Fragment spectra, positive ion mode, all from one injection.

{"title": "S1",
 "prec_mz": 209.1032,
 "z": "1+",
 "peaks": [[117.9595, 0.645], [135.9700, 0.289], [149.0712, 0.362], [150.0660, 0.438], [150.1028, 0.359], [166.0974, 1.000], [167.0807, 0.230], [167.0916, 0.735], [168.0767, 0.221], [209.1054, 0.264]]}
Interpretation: The ion is C9H13N4O2+. Eluted at 5.7 min.
Peaks:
- 149.0712: C8H9N2O+ (CH4N2O lost)
- 150.0660: C7H8N3O+ (C2H5NO lost)
- 150.1028: C8H12N3+ (CHNO2 lost)
- 166.0974: C8H12N3O+ (HNCO lost)
- 167.0807: C8H11N2O2+ (CH2N2 lost)
- 168.0767: C7H10N3O2+ (C2H3N lost)
- 209.1054: precursor

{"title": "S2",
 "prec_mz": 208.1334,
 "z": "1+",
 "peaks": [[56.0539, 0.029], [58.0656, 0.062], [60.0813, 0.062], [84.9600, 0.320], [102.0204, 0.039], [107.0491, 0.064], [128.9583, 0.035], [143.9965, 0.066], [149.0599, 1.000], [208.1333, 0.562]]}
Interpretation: The ion is C12H18NO2+. Eluted at 9.8 min.
Peaks:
- 58.0656: C3H8N+
- 60.0813: C3H10N+
- 107.0491: C7H7O+
- 149.0599: C9H9O2+ (C3H9N lost)
- 208.1333: precursor

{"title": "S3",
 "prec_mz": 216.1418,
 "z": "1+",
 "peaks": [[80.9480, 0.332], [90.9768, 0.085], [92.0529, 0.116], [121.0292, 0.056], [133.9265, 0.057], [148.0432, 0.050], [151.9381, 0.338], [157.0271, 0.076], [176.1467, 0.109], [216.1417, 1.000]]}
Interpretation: Not annotated. Eluted at 10.1 min.

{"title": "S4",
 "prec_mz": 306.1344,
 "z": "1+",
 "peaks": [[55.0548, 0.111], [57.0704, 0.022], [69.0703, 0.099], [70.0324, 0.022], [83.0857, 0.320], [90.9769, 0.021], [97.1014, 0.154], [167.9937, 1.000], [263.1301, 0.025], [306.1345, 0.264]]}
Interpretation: Best ion formula, uncertain: C17H24NS2+. Eluted at 10.2 min.
Peaks:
- 55.0548: C4H7+
- 69.0703: C5H9+
- 83.0857: C6H11+
- 97.1014: C7H13+
- 167.9937: C7H6NS2+
- 306.1345: precursor

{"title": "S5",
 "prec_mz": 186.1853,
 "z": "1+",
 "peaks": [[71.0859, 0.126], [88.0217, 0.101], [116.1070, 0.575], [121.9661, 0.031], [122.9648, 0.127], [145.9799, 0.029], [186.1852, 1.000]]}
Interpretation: Ion C11H24NO+, likely [M+H]+ of C11H23NO; structure open. Eluted at 10.5 min.
Peaks:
- 71.0859: C5H11+
- 116.1070: C6H14NO+ (C5H10 lost)
- 186.1852: precursor
Possible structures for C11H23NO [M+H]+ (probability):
- CCC(C)CNC(=O)C(C)C(C)C (in silico) (0.10)
- N-[(2S)-2-methylbutyl]hexanamide, CCCCCC(=O)NCC(C)CC (0.06)
- 3-methyl-N-(2-methylbutyl)pentanamide, CCC(C)CNC(=O)CC(C)CC (0.06)
- N-pentylhexanamide, CCCCCNC(=O)CCCCC (0.04)
- not listed (0.74)

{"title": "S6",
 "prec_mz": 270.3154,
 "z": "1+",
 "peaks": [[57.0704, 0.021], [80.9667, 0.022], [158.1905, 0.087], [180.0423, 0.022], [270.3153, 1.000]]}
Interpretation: The ion is C18H40N+. Likely class: Organonitrogen compounds. Eluted at 10.5 min.
Peaks:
- 57.0704: C4H9+
- 158.1905: C10H24N+
- 270.3153: precursor

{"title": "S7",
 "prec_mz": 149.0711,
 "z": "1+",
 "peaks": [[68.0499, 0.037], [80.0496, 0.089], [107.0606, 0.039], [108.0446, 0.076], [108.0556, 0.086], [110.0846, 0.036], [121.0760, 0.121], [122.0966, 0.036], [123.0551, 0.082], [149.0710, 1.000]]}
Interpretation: The ion is C8H9N2O+. Eluted at 13.7 min.
Peaks:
- 68.0499: C4H6N+ (C4H3NO lost)
- 80.0496: C5H6N+ (C3H3NO lost)
- 107.0606: C6H7N2+ (C2H2O lost)
- 108.0446: C6H6NO+ (C2H3N lost)
- 121.0760: C7H9N2+ (CO lost)
- 123.0551: C6H7N2O+ (C2H2 lost)
- 149.0710: precursor

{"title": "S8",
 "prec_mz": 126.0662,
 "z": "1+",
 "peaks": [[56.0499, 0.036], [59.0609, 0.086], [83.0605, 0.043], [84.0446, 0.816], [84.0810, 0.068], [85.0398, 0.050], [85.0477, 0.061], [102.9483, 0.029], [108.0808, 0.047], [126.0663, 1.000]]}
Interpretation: Ion C5H8N3O+, likely [M+H]+ of C5H7N3O; structure open. Likely class: Diazines. Eluted at 13.8 min.
Peaks:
- 56.0499: C3H6N+ (C2H2N2O lost)
- 59.0609: C2H7N2+ (C3HNO lost)
- 83.0605: C4H7N2+ (HNCO lost)
- 84.0446: C4H6NO+ (CH2N2 lost)
- 85.0398: C3H5N2O+ (C2H3N lost)
- 126.0663: precursor
Possible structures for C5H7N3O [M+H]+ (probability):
- 2-amino-4-hydroxy-6-methylpyrimidine, Cc1cc(O)nc(N)n1 (0.59)
- not listed (0.41)

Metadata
MS platform: Q Exactive
Sample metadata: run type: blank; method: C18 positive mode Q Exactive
Dataset: ONR Primary - Human-Plasma
Keywords: GNPS, metabolomics, sleep, humans
